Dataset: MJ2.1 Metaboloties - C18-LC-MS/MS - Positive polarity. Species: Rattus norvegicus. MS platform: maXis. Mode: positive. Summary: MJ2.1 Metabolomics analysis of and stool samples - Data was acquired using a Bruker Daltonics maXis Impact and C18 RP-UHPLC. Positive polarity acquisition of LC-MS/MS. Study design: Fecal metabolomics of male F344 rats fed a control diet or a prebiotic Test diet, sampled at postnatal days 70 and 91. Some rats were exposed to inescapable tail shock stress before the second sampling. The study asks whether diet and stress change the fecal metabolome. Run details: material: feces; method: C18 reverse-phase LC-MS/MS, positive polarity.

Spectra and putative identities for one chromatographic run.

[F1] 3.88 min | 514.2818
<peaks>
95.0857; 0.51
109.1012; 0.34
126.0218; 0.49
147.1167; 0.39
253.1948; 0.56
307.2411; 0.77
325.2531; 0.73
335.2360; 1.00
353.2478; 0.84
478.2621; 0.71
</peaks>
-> C26H44NO7S+; most likely C26H43NO7S as [M+H]+. No structure assigned. Likely class: Steroids and steroid derivatives. Estimated probability 0.96.
Possible structures for C26H43NO7S [M+H]+ (probability): CC(=CCC(=O)NCCS(=O)(=O)O)C1CCC2C3C(O)C(O)C4CC(O)CCC4(C)C3CCC12C (in silico) 0.20; CC(C=CC(=O)NCCS(=O)(=O)O)C1CCC2C3C(O)CC4CC(O)CCC4(C)C3CC(O)C12C (in silico) 0.03; none of these 0.77
Annotated peaks: m/z 95.0857 C7H11+; m/z 109.1012 C8H13+; m/z 126.0218 C2H8NO3S+; m/z 147.1167 C11H15+; m/z 253.1948 C19H25+; m/z 307.2411 C23H31+; m/z 325.2531 C23H33O+ loss of C3H11NO6S; m/z 335.2360 C24H31O+ loss of C2H13NO6S; m/z 353.2478 C24H33O2+ loss of C2H11NO5S; m/z 478.2621 C26H40NO5S+ loss of 2 H2O

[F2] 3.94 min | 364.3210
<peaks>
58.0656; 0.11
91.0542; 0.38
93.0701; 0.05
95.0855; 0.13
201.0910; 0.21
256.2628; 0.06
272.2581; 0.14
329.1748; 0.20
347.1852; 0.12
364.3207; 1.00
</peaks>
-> C23H42NO2+; most likely C23H42NO2 as [M]+. No structure assigned. Estimated probability 0.90.
Possible structures for C23H42NO2 [M]+ (probability): benzoxonium chloride, CCCCCCCCCCCC[N+](CCO)(CCO)Cc1ccccc1 0.20; C[N+](C)(CCCCCCCCCCCCC(O)CO)Cc1ccccc1 (in silico) 0.11; none of these 0.69
Annotated peaks: m/z 58.0656 C3H8N+; m/z 91.0542 C7H7+; m/z 93.0701 C7H9+; m/z 95.0855 C7H11+; m/z 256.2628 C16H34NO+ loss of C7H8O; m/z 272.2581 C16H34NO2+ loss of C7H8; m/z 364.3207 C23H42NO2+ precursor

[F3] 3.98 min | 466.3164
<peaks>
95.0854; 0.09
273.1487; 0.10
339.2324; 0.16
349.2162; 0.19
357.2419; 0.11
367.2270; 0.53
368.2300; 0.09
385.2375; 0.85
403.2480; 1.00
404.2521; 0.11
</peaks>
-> C26H44NO6+; most likely C26H40O6 as [M+NH4]+. No structure assigned. Estimated probability 0.92.
Annotated peaks: m/z 95.0854 C7H11+; m/z 339.2324 C23H31O2+ loss of C3H13NO4; m/z 349.2162 C24H29O2+ loss of C2H15NO4; m/z 357.2419 C23H33O3+ loss of C3H11NO3; m/z 367.2270 C24H31O3+ loss of C2H13NO3; m/z 385.2375 C24H33O4+ loss of C2H11NO2; m/z 403.2480 C24H35O5+ loss of C2H9NO

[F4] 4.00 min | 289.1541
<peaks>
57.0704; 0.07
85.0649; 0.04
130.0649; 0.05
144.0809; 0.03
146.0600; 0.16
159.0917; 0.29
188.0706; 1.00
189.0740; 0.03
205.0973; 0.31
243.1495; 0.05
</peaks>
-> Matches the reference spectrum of Trp-C5:0. Formula C16H20N2O3, ion [M+H]+, structure C(=O)(CCCC)NC(Cc1c[nH]c2ccccc12)C(=O)O.
Annotated peaks: m/z 57.0704 C4H9+ from *CCCC; m/z 85.0649 C5H9O+ from *C(=O)CCCC; m/z 130.0649 C9H8N+ indolylmethyl (quinolinium); m/z 144.0809 C10H10N+ loss of C6H11NO3; m/z 146.0600 C9H8NO+ loss of C7H13NO2; m/z 159.0917 C10H11N2+ tryptophan immonium; m/z 188.0706 C11H10NO2+ from *C(Cc1c[nH]c2ccccc12)C(=O)O; m/z 205.0973 C11H13N2O2+ from *NC(Cc1c[nH]c2ccccc12)C(=O)O; m/z 243.1495 C15H19N2O+ loss of CH2O2

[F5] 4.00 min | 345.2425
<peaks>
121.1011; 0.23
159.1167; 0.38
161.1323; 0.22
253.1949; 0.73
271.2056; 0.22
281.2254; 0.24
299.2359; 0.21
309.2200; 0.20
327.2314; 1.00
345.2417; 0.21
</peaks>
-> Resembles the [M+H-H2O]+ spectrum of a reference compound (CC1(C(=O)O)CCCC2(C)C1CCC13CC(CCC21)C1(CO)OC31, m/z 317.2111); the precursor differs by +C2H4. That gives C22H33O3+. The link is tentative.
Annotated peaks: m/z 121.1011 C9H13+; m/z 159.1167 C12H15+ loss of C10H18O3; m/z 161.1323 C12H17+ loss of C10H16O3; m/z 253.1949 C19H25+ loss of C3H8O3; m/z 271.2056 C19H27O+ loss of C3H6O2; m/z 281.2254 C21H29+ loss of CH2O2 + H2O; m/z 299.2359 C21H31O+ loss of CH2O2; m/z 309.2200 C22H29O+ loss of 2 H2O; m/z 327.2314 C22H31O2+ loss of H2O; m/z 345.2417 C22H33O3+ precursor

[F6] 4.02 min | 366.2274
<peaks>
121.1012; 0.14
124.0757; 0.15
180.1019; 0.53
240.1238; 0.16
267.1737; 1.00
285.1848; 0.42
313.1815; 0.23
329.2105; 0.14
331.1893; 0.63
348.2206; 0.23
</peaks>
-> The ion is C20H32NO5+. Estimated probability 0.99.
Annotated peaks: m/z 121.1012 C9H13+; m/z 180.1019 C10H14NO2+ loss of C10H18O3; m/z 240.1238 C12H18NO4+ loss of C8H14O; m/z 267.1737 C19H23O+ loss of CH9NO4; m/z 285.1848 C19H25O2+ loss of CH7NO3; m/z 313.1815 C20H25O3+ loss of 2 H2O + NH3; m/z 331.1893 C20H27O4+ loss of H2O + NH3

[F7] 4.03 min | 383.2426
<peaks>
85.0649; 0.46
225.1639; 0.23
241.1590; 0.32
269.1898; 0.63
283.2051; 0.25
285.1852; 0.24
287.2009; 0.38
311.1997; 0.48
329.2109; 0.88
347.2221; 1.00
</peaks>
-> C21H35O6+; most likely C21H34O6 as [M+H]+. No structure assigned. Likely class: Steroids and steroid derivatives. Estimated probability 0.95.
Annotated peaks: m/z 85.0649 C5H9O+; m/z 269.1898 C19H25O+ loss of C2H10O5; m/z 283.2051 C20H27O+ loss of CH8O5; m/z 285.1852 C19H25O2+ loss of C2H10O4; m/z 287.2009 C19H27O2+ loss of C2H8O4; m/z 311.1997 C21H27O2+ loss of H8O4; m/z 329.2109 C21H29O3+ loss of 3 H2O; m/z 347.2221 C21H31O4+ loss of 2 H2O

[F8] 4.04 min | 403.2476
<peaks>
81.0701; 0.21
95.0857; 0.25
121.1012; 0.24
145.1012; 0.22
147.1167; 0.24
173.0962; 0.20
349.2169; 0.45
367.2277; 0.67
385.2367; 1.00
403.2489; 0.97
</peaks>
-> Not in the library, but it fragments like 7alpha-hydroxy-3-oxochol-4-en-24-oic Acid (CC(CCC(=O)O)C1CCC2C3C(O)C=C4CC(=O)CCC4(C)C3CCC12C) offset by +13.9793 = +O -H2. So [M+H]+ of C24H34O5. The link is tentative. Possibly an in-source product of F3.
Annotated peaks: m/z 81.0701 C6H9+; m/z 95.0857 C7H11+; m/z 121.1012 C9H13+; m/z 145.1012 C11H13+; m/z 147.1167 C11H15+; m/z 173.0962 C12H13O+; m/z 349.2169 C24H29O2+ loss of 3 H2O; m/z 367.2277 C24H31O3+ loss of 2 H2O; m/z 385.2367 C24H33O4+ loss of H2O; m/z 403.2489 C24H35O5+ precursor

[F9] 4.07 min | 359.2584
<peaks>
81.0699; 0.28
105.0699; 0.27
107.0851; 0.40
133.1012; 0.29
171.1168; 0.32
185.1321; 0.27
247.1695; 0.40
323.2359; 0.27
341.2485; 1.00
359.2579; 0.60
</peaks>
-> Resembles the [M+H-2H2O]+ spectrum of a known compound (CC(CCC(=O)O)C1CCC2C3C(O)C(C)C4CC(O)CCC4(C)C3CC(O)C12C, m/z 387.2894); the precursor differs by -C2H4. That gives C23H35O3+. The scaffold is a hypothesis.
Annotated peaks: m/z 81.0699 C6H9+; m/z 105.0699 C8H9+; m/z 107.0851 C8H11+; m/z 133.1012 C10H13+; m/z 171.1168 C13H15+ loss of C10H20O3; m/z 185.1321 C14H17+ loss of C9H18O3; m/z 247.1695 C16H23O2+ loss of C7H12O; m/z 323.2359 C23H31O+ loss of 2 H2O; m/z 341.2485 C23H33O2+ loss of H2O; m/z 359.2579 C23H35O3+ precursor

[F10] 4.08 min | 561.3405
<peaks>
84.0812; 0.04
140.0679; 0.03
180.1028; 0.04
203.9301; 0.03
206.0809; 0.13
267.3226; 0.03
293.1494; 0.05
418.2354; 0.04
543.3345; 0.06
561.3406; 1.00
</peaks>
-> Unassigned.

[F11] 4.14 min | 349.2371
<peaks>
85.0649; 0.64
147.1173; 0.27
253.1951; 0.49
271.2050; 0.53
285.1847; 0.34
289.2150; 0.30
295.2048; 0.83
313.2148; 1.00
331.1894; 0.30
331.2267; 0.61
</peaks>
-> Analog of Alfaxalone (CC(=O)C1CCC2C3CCC4CC(O)CCC4(C)C3C(=O)CC12C); mass difference +15.9949, +O. Ion C21H33O4+, neutral C21H32O4. Treat the relationship as a lead only.
Annotated peaks: m/z 85.0649 C5H9O+; m/z 147.1173 C11H15+; m/z 271.2050 C19H27O+ loss of C2H6O3; m/z 289.2150 C19H29O2+ loss of C2H4O2; m/z 295.2048 C21H27O+ loss of 3 H2O; m/z 313.2148 C21H29O2+ loss of 2 H2O; m/z 331.2267 C21H31O3+ loss of H2O

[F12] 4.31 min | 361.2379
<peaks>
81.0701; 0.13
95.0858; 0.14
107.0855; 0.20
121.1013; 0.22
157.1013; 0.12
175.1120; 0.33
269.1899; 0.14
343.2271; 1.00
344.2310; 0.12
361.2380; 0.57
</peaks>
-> C22H33O4+; most likely C22H32O4 as [M+H]+. No structure assigned. Likely class: Steroids and steroid derivatives. Estimated probability 0.94.
Possible structures for C22H32O4 [M+H]+ (probability): 9alpha-hydroxy-3-oxo-23,24-bisnorchol-4-en-22-oate, CC(C(=O)O)C1CCC2C3CCC4=CC(=O)CCC4(C)C3(O)CCC12C 0.06; CC(C(=O)O)C1CCC2C3CCC4CC5CCC4(C)C3(O5)C(=O)CC12C 0.04; CC(C(=O)O)C1CCC2C3=CC(=O)C4CC(O)CCC4(C)C3CCC21C (in silico) 0.03; none of these 0.87
Annotated peaks: m/z 81.0701 C6H9+; m/z 95.0858 C7H11+; m/z 107.0855 C8H11+; m/z 121.1013 C9H13+; m/z 157.1013 C12H13+; m/z 175.1120 C12H15O+ loss of C10H18O3; m/z 269.1899 C19H25O+ loss of C3H8O3; m/z 343.2271 C22H31O3+ loss of H2O; m/z 361.2380 C22H33O4+ precursor

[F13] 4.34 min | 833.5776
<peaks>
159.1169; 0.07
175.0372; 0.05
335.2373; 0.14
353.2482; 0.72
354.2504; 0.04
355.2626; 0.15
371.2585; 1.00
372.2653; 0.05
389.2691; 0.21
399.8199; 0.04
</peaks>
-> No confident match or formula.

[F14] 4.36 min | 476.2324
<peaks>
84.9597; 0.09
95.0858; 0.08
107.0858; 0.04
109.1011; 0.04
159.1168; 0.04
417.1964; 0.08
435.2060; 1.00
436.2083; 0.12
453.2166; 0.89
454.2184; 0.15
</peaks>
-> Unknown.

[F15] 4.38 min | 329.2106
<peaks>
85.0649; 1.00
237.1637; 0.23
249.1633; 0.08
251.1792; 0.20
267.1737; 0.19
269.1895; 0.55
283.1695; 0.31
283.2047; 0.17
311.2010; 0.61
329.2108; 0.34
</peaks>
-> The ion is C21H29O3+. Estimated probability 0.99.
Annotated peaks: m/z 85.0649 C5H9O+; m/z 237.1637 C18H21+ loss of C3H8O3; m/z 249.1633 C19H21+ loss of C2H8O3; m/z 251.1792 C19H23+ loss of C2H6O3; m/z 267.1737 C19H23O+ loss of C2H6O2; m/z 269.1895 C19H25O+ loss of C2H4O2; m/z 283.1695 C19H23O2+ loss of C2H6O; m/z 283.2047 C20H27O+ loss of CH2O2; m/z 311.2010 C21H27O2+ loss of H2O; m/z 329.2108 C21H29O3+ precursor

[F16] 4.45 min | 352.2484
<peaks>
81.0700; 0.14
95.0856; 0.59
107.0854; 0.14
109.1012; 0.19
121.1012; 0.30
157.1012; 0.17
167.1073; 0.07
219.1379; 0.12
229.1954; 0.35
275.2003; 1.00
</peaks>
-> Level 3: related to the [M+NH4]+ ion of 6-acetyloxy-7-ethenyl-1,4a,7-trimethyl-3,4,4b,5,6,8,10,10a-octahydro-2H-phenanthrene-1-carboxylic acid, C=CC1(C)CC2=CCC3C(C)(C(=O)O)CCCC3(C)C2CC1OC(C)=O, with -C2H2 (-26.0157 Da). Formula C20H30O4, [M+NH4]+. Treat the relationship as a lead only.
Annotated peaks: m/z 81.0700 C6H9+; m/z 95.0856 C7H11+; m/z 107.0854 C8H11+; m/z 109.1012 C8H13+; m/z 121.1012 C9H13+; m/z 157.1012 C12H13+ loss of C8H21NO4; m/z 167.1073 C10H15O2+ loss of C10H19NO2; m/z 219.1379 C14H19O2+ loss of C6H15NO2; m/z 229.1954 C17H25+ loss of C3H9NO4; m/z 275.2003 C18H27O2+ loss of C2H7NO2

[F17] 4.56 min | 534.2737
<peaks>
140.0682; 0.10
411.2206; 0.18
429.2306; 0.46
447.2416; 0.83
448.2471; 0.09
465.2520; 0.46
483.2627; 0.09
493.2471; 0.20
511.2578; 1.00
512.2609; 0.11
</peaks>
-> Not annotated.

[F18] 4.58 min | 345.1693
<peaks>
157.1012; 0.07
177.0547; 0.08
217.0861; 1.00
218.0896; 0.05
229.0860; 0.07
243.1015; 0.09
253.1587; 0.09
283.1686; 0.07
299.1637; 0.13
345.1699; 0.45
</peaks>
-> The ion is C20H25O5+. Likely class: Prenol lipids. Estimated probability 1.00.
Annotated peaks: m/z 157.1012 C12H13+ loss of C8H12O5; m/z 177.0547 C10H9O3+ loss of C10H16O2; m/z 217.0861 C13H13O3+ loss of C7H12O2; m/z 229.0860 C14H13O3+ loss of C6H12O2; m/z 243.1015 C15H15O3+ loss of C5H10O2; m/z 253.1587 C18H21O+ loss of C2H4O4; m/z 283.1686 C19H23O2+ loss of CH2O3; m/z 299.1637 C19H23O3+ loss of CH2O2; m/z 345.1699 C20H25O5+ precursor

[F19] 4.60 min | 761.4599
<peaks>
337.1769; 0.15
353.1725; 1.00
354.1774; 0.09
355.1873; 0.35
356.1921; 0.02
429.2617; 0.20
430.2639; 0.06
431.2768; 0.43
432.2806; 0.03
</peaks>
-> Unassigned.

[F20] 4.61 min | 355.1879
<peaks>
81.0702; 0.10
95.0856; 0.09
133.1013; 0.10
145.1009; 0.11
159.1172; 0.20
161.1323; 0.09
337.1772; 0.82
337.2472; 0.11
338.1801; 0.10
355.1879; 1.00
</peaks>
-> C20H28NaO4+; most likely C20H28O4 as [M+Na]+. No structure assigned. Estimated probability 0.94.
Annotated peaks: m/z 81.0702 C6H9+; m/z 95.0856 C7H11+; m/z 133.1013 C10H13+; m/z 145.1009 C11H13+; m/z 159.1172 C12H15+ loss of C8H13NaO4; m/z 161.1323 C12H17+ loss of C8H11NaO4; m/z 337.1772 C20H26NaO3+ loss of H2O; m/z 355.1879 C20H28NaO4+ precursor

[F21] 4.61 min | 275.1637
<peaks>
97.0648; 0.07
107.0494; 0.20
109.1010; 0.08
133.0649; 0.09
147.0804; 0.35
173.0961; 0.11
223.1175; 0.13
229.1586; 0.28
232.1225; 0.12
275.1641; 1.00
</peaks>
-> The ion is C17H23O3+. Estimated probability 0.95.
Annotated peaks: m/z 97.0648 C6H9O+ loss of C11H14O2; m/z 107.0494 C7H7O+ loss of C10H16O2; m/z 109.1010 C8H13+ loss of C9H10O3; m/z 133.0649 C9H9O+ loss of C8H14O2; m/z 147.0804 C10H11O+ loss of C7H12O2; m/z 173.0961 C12H13O+ loss of C5H10O2; m/z 229.1586 C16H21O+ loss of CH2O2; m/z 275.1641 C17H23O3+ precursor

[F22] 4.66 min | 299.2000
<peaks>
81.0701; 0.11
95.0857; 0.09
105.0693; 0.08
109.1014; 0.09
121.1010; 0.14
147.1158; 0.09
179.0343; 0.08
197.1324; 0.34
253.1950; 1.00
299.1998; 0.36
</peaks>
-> The ion is C20H27O2+. Likely class: Prenol lipids. Estimated probability 1.00.
Annotated peaks: m/z 81.0701 C6H9+; m/z 95.0857 C7H11+; m/z 105.0693 C8H9+ loss of C12H18O2; m/z 109.1014 C8H13+ loss of C12H14O2; m/z 121.1010 C9H13+ loss of C11H14O2; m/z 197.1324 C15H17+ loss of C5H10O2; m/z 253.1950 C19H25+ loss of CH2O2; m/z 299.1998 C20H27O2+ precursor

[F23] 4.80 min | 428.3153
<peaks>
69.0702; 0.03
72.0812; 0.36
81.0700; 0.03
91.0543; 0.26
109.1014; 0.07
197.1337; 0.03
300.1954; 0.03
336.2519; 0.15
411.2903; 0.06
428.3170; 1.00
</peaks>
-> The ion is C27H42NO3+. Estimated probability 1.00.
Annotated peaks: m/z 69.0702 C5H9+; m/z 72.0812 C4H10N+; m/z 81.0700 C6H9+; m/z 91.0543 C7H7+; m/z 109.1014 C8H13+; m/z 300.1954 C19H26NO2+ loss of C8H16O; m/z 336.2519 C20H34NO3+ loss of C7H8; m/z 411.2903 C27H39O3+ loss of NH3; m/z 428.3170 C27H42NO3+ precursor

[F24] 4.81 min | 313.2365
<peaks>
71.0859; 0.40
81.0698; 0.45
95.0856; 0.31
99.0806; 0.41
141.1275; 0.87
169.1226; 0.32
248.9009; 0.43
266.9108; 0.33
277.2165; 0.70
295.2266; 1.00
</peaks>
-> The ion is C18H33O4+. Estimated probability 1.00.
Annotated peaks: m/z 71.0859 C5H11+; m/z 81.0698 C6H9+; m/z 95.0856 C7H11+; m/z 99.0806 C6H11O+; m/z 141.1275 C9H17O+ loss of C9H16O3; m/z 169.1226 C10H17O2+ loss of C8H16O2; m/z 277.2165 C18H29O2+ loss of 2 H2O; m/z 295.2266 C18H31O3+ loss of H2O

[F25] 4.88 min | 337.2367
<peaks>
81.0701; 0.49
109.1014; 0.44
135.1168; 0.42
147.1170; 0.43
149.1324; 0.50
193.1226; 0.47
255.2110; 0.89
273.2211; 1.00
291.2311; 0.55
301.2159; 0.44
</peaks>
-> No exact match. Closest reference: 1-Naphthalenepentanoic acid, decahydro-5-(methoxycarbonyl)-beta,5,8a-trimethyl-2-methylene-, C=C1CCC2C(C)(C(=O)OC)CCCC2(C)C1CCC(C)CC(=O)O ([M+H]+ 351.2530), shifted by -14.0157 (-CH2). Likely C20H32O4, observed as [M+H]+. The formula is firmer than the structure.
Annotated peaks: m/z 81.0701 C6H9+; m/z 109.1014 C8H13+; m/z 135.1168 C10H15+; m/z 147.1170 C11H15+ loss of C9H18O4; m/z 149.1324 C11H17+ loss of C9H16O4; m/z 193.1226 C12H17O2+ loss of C8H16O2; m/z 255.2110 C19H27+ loss of CH6O4; m/z 273.2211 C19H29O+ loss of CH2O2 + H2O; m/z 291.2311 C19H31O2+ loss of CH2O2; m/z 301.2159 C20H29O2+ loss of 2 H2O

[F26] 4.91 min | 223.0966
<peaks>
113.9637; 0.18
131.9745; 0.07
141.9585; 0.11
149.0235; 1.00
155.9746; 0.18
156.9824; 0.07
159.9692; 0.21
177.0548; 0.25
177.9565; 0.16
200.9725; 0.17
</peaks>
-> Best structure, with high confidence: Diethyl phthalate, CCOC(=O)c1ccccc1C(=O)OCC (C12H14O4, [M+H]+). Likely class: Benzene and substituted derivatives. Estimated probability 0.94.
Possible structures for C12H14O4 [M+H]+ (probability): Diethyl phthalate, CCOC(=O)c1ccccc1C(=O)OCC 0.94; none of these 0.06
Annotated peaks: m/z 149.0235 C8H5O3+ loss of C4H10O; m/z 177.0548 C10H9O3+ loss of C2H6O

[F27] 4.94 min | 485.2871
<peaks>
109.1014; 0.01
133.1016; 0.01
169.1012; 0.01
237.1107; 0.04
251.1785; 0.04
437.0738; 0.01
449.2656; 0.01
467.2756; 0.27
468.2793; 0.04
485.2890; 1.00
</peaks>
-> C27H42NaO6+; most likely C27H42O6 as [M+Na]+. No structure assigned. Likely class: Steroids and steroid derivatives. Estimated probability 0.95.
Annotated peaks: m/z 109.1014 C8H13+; m/z 169.1012 C13H13+; m/z 237.1107 C11H18NaO4+; m/z 251.1785 C19H23+; m/z 467.2756 C27H40NaO5+ loss of H2O; m/z 485.2890 C27H42NaO6+ precursor

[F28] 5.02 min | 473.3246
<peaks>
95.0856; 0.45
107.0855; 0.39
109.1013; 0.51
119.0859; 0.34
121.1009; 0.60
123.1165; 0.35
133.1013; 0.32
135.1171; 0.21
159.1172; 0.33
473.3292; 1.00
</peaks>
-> Level 3: related to the [M+H-H2O]+ ion of terpestacin, CC1=CCC2(C)C(=O)C(O)=C(C(C)CO)C2CC=C(C)C(O)CCC(C)=CCC1, with +C4H8O2 (+88.0524 Da). That gives C29H45O5+. The scaffold is a hypothesis.
Annotated peaks: m/z 95.0856 C7H11+; m/z 107.0855 C8H11+; m/z 109.1013 C8H13+; m/z 119.0859 C9H11+; m/z 121.1009 C9H13+; m/z 123.1165 C9H15+; m/z 133.1013 C10H13+; m/z 135.1171 C10H15+; m/z 159.1172 C12H15+; m/z 473.3292 C29H45O5+ precursor

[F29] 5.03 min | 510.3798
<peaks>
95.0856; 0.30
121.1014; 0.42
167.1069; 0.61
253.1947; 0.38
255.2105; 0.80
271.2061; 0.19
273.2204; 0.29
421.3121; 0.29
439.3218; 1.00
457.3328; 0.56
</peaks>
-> C29H52NO6+; most likely C29H48O6 as [M+NH4]+. No structure assigned. Likely class: Steroids and steroid derivatives. Estimated probability 0.93.
Annotated peaks: m/z 95.0856 C7H11+; m/z 121.1014 C9H13+; m/z 167.1069 C10H15O2+; m/z 253.1947 C19H25+; m/z 255.2105 C19H27+; m/z 271.2061 C19H27O+; m/z 273.2204 C19H29O+; m/z 421.3121 C29H41O2+ loss of H11NO4; m/z 439.3218 C29H43O3+ loss of H9NO3; m/z 457.3328 C29H45O4+ loss of 2 H2O + NH3

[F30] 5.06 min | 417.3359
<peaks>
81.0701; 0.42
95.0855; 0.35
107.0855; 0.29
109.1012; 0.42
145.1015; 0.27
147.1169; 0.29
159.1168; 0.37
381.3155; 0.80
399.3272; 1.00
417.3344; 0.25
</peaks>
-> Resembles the [M+H]+ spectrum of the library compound (CC(C)CCCC(C)C1CCC2C3CC4OC45CC(O)CCC5(C)C3CCC12C, m/z 403.3571); the precursor differs by +O -H2. Likely C27H44O3, observed as [M+H]+. Likely change: CH2 oxidized to a carbonyl. The formula is firmer than the structure.
Annotated peaks: m/z 81.0701 C6H9+; m/z 95.0855 C7H11+; m/z 107.0855 C8H11+; m/z 109.1012 C8H13+; m/z 145.1015 C11H13+; m/z 147.1169 C11H15+; m/z 159.1168 C12H15+; m/z 381.3155 C27H41O+ loss of 2 H2O; m/z 399.3272 C27H43O2+ loss of H2O; m/z 417.3344 C27H45O3+ precursor

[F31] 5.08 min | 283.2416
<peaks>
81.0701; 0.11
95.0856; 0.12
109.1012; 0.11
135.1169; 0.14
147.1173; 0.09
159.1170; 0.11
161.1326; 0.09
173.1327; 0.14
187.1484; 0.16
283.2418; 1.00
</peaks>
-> The ion is C21H31+. Estimated probability 0.95.
Possible structures for C21H34O2 [M+H-2H2O]+ (probability): C=CC1CCC2C3C(O)CC4CC(O)CCC4(C)C3CCC12C 0.16; C=CC1CCC2C3CCC4CC(O)CCC4(C)C3CC(O)C12C 0.09; none of these 0.75
Annotated peaks: m/z 81.0701 C6H9+; m/z 95.0856 C7H11+ loss of C14H20; m/z 109.1012 C8H13+ loss of C13H18; m/z 135.1169 C10H15+ loss of C11H16; m/z 147.1173 C11H15+ loss of C10H16; m/z 159.1170 C12H15+ loss of C9H16; m/z 161.1326 C12H17+ loss of C9H14; m/z 173.1327 C13H17+ loss of C8H14; m/z 187.1484 C14H19+ loss of C7H12; m/z 283.2418 C21H31+ precursor

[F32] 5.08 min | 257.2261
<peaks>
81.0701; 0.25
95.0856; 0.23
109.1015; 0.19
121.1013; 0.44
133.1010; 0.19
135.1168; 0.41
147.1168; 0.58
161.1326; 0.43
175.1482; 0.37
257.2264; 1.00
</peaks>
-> The ion is C19H29+. Likely class: Steroids and steroid derivatives. Estimated probability 1.00.
Possible structures (probability): Androstane-3,17-diol, CC12CCC3C(CCC4CC(O)CCC43C)C1CCC2O as [M+H-2H2O]+ 0.17; CC12CCCC1C1CC=C3CC(O)CCC3(C)C1CC2 as [M+H-H2O]+ 0.09; CC12CCCC=C1CCC1C2CCC2(C)C(O)CCC12 as [M+H-H2O]+ 0.09; none of these 0.65
Annotated peaks: m/z 81.0701 C6H9+ loss of C13H20; m/z 95.0856 C7H11+ loss of C12H18; m/z 109.1015 C8H13+ loss of C11H16; m/z 121.1013 C9H13+ loss of C10H16; m/z 133.1010 C10H13+ loss of C9H16; m/z 135.1168 C10H15+ loss of C9H14; m/z 147.1168 C11H15+ loss of C8H14; m/z 161.1326 C12H17+ loss of C7H12; m/z 175.1482 C13H19+ loss of C6H10; m/z 257.2264 C19H29+ precursor

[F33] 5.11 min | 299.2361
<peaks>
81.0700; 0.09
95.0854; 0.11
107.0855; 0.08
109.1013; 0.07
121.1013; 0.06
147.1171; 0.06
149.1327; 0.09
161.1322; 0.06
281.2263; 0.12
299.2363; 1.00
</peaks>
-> Tentative composition C21H31O+. Estimated probability 0.80.
Annotated peaks: m/z 81.0700 C6H9+; m/z 95.0854 C7H11+; m/z 107.0855 C8H11+ loss of C13H20O; m/z 109.1013 C8H13+ loss of C13H18O; m/z 121.1013 C9H13+ loss of C12H18O; m/z 147.1171 C11H15+ loss of C10H16O; m/z 149.1327 C11H17+ loss of C10H14O; m/z 161.1322 C12H17+ loss of C9H14O; m/z 281.2263 C21H29+ loss of H2O; m/z 299.2363 C21H31O+ precursor

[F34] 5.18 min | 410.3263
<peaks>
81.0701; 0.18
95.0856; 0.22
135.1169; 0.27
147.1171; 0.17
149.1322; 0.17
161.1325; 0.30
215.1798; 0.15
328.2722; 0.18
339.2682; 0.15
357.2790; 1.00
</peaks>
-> [M+NH4]+ of C24H40O4. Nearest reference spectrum ChenoDeoxyCholic acid, CC(CCC(=O)O)C1CCC2C3C(O)CC4CC(O)CCC4(C)C3CCC12C; the fit is partial, so an isomer is as likely. The isomer Deoxycholic acid (CC(CCC(=O)O)C1CCC2C3CCC4CC(O)CCC4(C)C3CC(O)C12C) fits about as well.
Annotated peaks: m/z 81.0701 C6H9+; m/z 95.0856 C7H11+; m/z 135.1169 C10H15+; m/z 147.1171 C11H15+; m/z 149.1322 C11H17+; m/z 161.1325 C12H17+; m/z 215.1798 C16H23+ loss of C8H21NO4; m/z 339.2682 C24H35O+ loss of H9NO3; m/z 357.2790 C24H37O2+ loss of 2 H2O + NH3

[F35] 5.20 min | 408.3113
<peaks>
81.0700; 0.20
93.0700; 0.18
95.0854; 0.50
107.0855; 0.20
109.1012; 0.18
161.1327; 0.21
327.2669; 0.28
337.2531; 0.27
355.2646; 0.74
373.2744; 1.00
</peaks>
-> The ion is C24H42NO4+. Estimated probability 1.00.
Possible structures for C24H38O4 [M+NH4]+ (probability): Apocholic acid, CC(CCC(=O)O)C1CCC2=C3CCC4CC(O)CCC4(C)C3CC(O)C21C 0.37; 7alpha-hydroxy-3-oxo-5beta-cholan-24-oate, CC(CCC(=O)O)C1CCC2C3C(O)CC4CC(=O)CCC4(C)C3CCC12C 0.07; none of these 0.56
Annotated peaks: m/z 81.0700 C6H9+; m/z 93.0700 C7H9+; m/z 95.0854 C7H11+; m/z 107.0855 C8H11+; m/z 109.1012 C8H13+; m/z 161.1327 C12H17+; m/z 327.2669 C23H35O+ loss of CH7NO3; m/z 337.2531 C24H33O+ loss of H9NO3; m/z 355.2646 C24H35O2+ loss of 2 H2O + NH3; m/z 373.2744 C24H37O3+ loss of H2O + NH3

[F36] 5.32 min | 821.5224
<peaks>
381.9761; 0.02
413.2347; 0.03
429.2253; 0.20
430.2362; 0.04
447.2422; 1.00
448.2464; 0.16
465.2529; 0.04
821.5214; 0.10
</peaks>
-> Unassigned.

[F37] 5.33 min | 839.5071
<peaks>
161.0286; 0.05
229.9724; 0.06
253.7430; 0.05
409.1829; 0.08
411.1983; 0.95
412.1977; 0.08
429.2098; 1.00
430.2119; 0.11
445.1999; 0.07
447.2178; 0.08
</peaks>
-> No annotation.

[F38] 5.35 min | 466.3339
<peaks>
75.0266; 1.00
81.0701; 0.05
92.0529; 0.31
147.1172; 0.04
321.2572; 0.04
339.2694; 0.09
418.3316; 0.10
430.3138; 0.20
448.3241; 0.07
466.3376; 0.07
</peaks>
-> C27H48NO3S+; most likely C27H47NO3S as [M+H]+. No structure assigned. Likely class: Steroids and steroid derivatives. Estimated probability 0.84.
Possible structures for C27H47NO3S [M+H]+ (probability): CSCCNC(=O)CCC(C)C1CCC2C3CCC4CC(O)CCC4(C)C3CC(O)C12C 0.16; CSCCNC(=O)CCC(C)C1CCC2C3C(O)CC4CC(O)CCC4(C)C3CCC12C 0.11; CSCCNC(=O)CCC(C)C1CCC2C3CC(O)C4CC(O)CCC4(C)C3CCC12C (in silico) 0.03; none of these 0.70
Annotated peaks: m/z 75.0266 C3H7S+; m/z 81.0701 C6H9+; m/z 92.0529 C3H10NS+; m/z 147.1172 C11H15+; m/z 321.2572 C24H33+ loss of C3H15NO3S; m/z 339.2694 C24H35O+ loss of C3H13NO2S; m/z 418.3316 C26H44NO3+ loss of CH4S; m/z 430.3138 C27H44NOS+ loss of 2 H2O; m/z 448.3241 C27H46NO2S+ loss of H2O; m/z 466.3376 C27H48NO3S+ precursor
